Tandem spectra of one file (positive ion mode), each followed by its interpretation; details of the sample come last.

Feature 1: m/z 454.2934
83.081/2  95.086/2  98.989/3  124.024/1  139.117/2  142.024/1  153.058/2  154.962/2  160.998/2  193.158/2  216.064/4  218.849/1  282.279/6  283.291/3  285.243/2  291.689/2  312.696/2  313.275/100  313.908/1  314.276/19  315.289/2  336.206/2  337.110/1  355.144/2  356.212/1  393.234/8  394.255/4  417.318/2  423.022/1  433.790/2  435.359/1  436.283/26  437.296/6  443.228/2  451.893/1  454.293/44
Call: Fragments are those of a lysophosphatidylethanolamine. Mass fits LPE 16:0, C21H44NO7P, as [M+H]+. It comes off at 356 s.
Peaks: 454.293 = precursor; 436.283 = C21H43NO6P+ (loss of H2O); 313.275 = C19H37O3+; 282.279 = C18H36NO+

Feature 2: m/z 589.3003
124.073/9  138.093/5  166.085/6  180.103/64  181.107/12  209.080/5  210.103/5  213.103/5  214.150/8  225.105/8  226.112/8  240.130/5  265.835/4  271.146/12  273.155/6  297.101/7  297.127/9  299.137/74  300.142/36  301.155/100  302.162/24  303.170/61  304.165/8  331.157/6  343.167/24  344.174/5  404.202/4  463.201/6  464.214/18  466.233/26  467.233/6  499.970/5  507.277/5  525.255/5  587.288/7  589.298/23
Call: Likely formula C33H40N4O6 ([M+H]+, ion C33H41N4O6+). Likely class: Tetrapyrroles and derivatives. It comes off at 357 s.
Possible structures for C33H40N4O6 [M+H]+ (probability): 30% C=CC1=C(C)C(Cc2[nH]c(Cc3[nH]c(CC4NC(=O)C(C)=C4C=C)c(C)c3CCC(=O)O)c(CCC(=O)O)c2C)NC1=O; 70% other
Peaks: 589.298 = precursor; 466.233 = C26H32N3O5+; 344.174 = C22H22N3O+; 331.157 = C20H19N4O+; 304.165 = C16H22N3O3+; 303.170 = C17H23N2O3+; 302.162 = C14H24NO6+; 301.155 = C17H21N2O3+; 297.127 = C22H17O+; 297.101 = C20H13N2O+; 273.155 = C11H21N4O4+; 271.146 = C16H19N2O2+; 213.103 = C13H13N2O+; 210.103 = C13H12N3+; 180.103 = C10H14NO2+

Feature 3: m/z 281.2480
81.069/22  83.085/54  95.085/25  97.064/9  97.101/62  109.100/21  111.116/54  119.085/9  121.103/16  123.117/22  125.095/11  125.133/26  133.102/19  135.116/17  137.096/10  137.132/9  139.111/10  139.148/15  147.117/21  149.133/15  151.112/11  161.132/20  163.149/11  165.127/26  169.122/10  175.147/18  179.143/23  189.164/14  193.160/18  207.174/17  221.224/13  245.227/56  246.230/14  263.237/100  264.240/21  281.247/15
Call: Ion formula C18H33O2+; adduct and structure open. Likely class: Fatty Acyls. It comes off at 358 s.
Peaks: 281.247 = precursor; 263.237 = C18H31O+ (loss of H2O); 245.227 = C18H29+ (loss of 2 H2O); 207.174 = C14H23O+ (loss of C4H10O); 193.160 = C13H21O+ (loss of C5H12O); 179.143 = C12H19O+; 169.122 = C10H17O2+; 165.127 = C11H17O+; 163.149 = C12H19+; 151.112 = C10H15O+; 149.133 = C11H17+; 147.117 = C11H15+; 139.148 = C10H19+; 139.111 = C9H15O+; 137.132 = C10H17+; 137.096 = C9H13O+; 135.116 = C10H15+; 133.102 = C10H13+; 125.133 = C9H17+; 123.117 = C9H15+; 119.085 = C9H11+; 111.116 = C8H15+; 97.101 = C7H13+; 97.064 = C6H9O+; 95.085 = C7H11+; 83.085 = C6H11+; 81.069 = C6H9+

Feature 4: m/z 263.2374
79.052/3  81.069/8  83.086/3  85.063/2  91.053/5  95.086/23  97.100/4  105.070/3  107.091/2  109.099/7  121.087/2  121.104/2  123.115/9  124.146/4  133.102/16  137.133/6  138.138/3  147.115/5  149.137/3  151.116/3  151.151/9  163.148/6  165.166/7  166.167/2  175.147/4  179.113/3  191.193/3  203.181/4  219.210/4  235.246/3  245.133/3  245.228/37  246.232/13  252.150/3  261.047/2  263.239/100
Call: Ion formula C18H31O+; adduct and structure open. Likely class: Fatty Acyls. It comes off at 358 s.
Peaks: 263.239 = precursor; 245.228 = C18H29+ (loss of H2O); 219.210 = C16H27+ (loss of C2H4O); 203.181 = C15H23+ (loss of C3H8O); 175.147 = C13H19+ (loss of C5H12O); 163.148 = C12H19+; 137.133 = C10H17+; 133.102 = C10H13+; 105.070 = C8H9+; 97.100 = C7H13+; 95.086 = C7H11+; 91.053 = C7H7+; 83.086 = C6H11+; 81.069 = C6H9+

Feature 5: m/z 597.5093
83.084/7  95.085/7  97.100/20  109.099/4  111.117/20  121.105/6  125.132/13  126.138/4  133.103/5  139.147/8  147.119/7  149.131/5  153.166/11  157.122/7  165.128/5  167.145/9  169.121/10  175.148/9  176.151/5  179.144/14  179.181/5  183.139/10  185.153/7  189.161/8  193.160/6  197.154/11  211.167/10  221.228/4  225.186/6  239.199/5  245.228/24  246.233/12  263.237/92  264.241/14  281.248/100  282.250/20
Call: Ion formula C36H69O6+; adduct and structure open. Likely class: Fatty Acyls. It comes off at 359 s.
Peaks: 281.248 = C18H33O2+; 263.237 = C18H31O+; 245.228 = C18H29+; 239.199 = C15H27O2+; 225.186 = C14H25O2+; 221.228 = C16H29+; 197.154 = C12H21O2+; 193.160 = C13H21O+; 185.153 = C11H21O2+; 183.139 = C11H19O2+; 179.181 = C13H23+; 179.144 = C12H19O+; 175.148 = C13H19+; 165.128 = C11H17O+; 157.122 = C9H17O2+; 125.132 = C9H17+; 111.117 = C8H15+; 97.100 = C7H13+; 95.085 = C7H11+; 83.084 = C6H11+

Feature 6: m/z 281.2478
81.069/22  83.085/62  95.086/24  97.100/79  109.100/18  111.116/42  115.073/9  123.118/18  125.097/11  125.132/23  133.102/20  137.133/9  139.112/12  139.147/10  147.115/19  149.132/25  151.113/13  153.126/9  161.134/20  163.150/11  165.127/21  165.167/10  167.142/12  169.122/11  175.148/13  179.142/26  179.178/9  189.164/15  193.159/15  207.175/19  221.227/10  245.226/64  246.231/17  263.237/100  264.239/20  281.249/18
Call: Ion formula C18H33O2+; adduct and structure open. Likely class: Fatty Acyls. It comes off at 359 s.
Peaks: 281.249 = precursor; 263.237 = C18H31O+ (loss of H2O); 245.226 = C18H29+ (loss of 2 H2O); 221.227 = C16H29+ (loss of C2H4O2); 207.175 = C14H23O+ (loss of C4H10O); 193.159 = C13H21O+ (loss of C5H12O); 179.178 = C13H23+; 179.142 = C12H19O+; 169.122 = C10H17O2+; 167.142 = C11H19O+; 165.127 = C11H17O+; 153.126 = C10H17O+; 151.113 = C10H15O+; 149.132 = C11H17+; 139.147 = C10H19+; 139.112 = C9H15O+; 137.133 = C10H17+; 133.102 = C10H13+; 125.132 = C9H17+; 125.097 = C8H13O+; 123.118 = C9H15+; 111.116 = C8H15+; 109.100 = C8H13+; 97.100 = C7H13+; 95.086 = C7H11+; 83.085 = C6H11+; 81.069 = C6H9+

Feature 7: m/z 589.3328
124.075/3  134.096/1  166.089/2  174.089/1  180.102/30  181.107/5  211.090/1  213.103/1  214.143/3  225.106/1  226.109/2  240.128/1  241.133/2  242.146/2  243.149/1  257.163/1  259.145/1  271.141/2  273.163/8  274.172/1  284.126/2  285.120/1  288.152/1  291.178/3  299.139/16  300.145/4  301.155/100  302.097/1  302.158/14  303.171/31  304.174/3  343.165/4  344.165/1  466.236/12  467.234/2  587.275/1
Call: Not annotated. It comes off at 363 s.

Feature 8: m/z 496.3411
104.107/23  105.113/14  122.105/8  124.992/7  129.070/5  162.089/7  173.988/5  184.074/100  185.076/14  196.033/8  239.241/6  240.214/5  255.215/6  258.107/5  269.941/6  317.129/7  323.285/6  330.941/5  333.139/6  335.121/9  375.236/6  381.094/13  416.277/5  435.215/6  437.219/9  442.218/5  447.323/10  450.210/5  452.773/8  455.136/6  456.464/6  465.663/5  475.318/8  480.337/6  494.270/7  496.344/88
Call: Fragments are those of a lysophosphatidylcholine. Mass fits LPC 16:0, C24H50NO7P, as [M+H]+. The spectrum gives chain length, not branching or attachment site. It comes off at 366 s.
Peaks: 496.344 = precursor; 416.277 = C18H43NO7P+ (loss of C6H8); 184.074 = C5H15NO4P+; 129.070 = C10H9+; 104.107 = C5H14NO+

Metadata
Source: Homo sapiens
Instrument: impact
Clinical group: healthy
Time: day 6
Method: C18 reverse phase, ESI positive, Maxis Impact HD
Extract: ethanol-water (9:1)
Material: feces
Title: Malawi Legume Study
Accession: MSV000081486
